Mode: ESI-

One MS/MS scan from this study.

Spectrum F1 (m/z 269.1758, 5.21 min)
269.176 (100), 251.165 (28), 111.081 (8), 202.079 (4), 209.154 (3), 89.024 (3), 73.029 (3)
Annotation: The ion is C15H25O4-. Estimated probability 1.00.
Assigned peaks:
  269.176: C15H25O4- precursor
  251.165: C15H23O3- (H2O lost)
  209.154: C13H21O2- (C2H4O2 lost)
  111.081: C7H11O- (C8H14O3 lost)
  89.024: C3H5O3- (C12H20O lost)
  73.029: C3H5O2- (C12H20O2 lost)
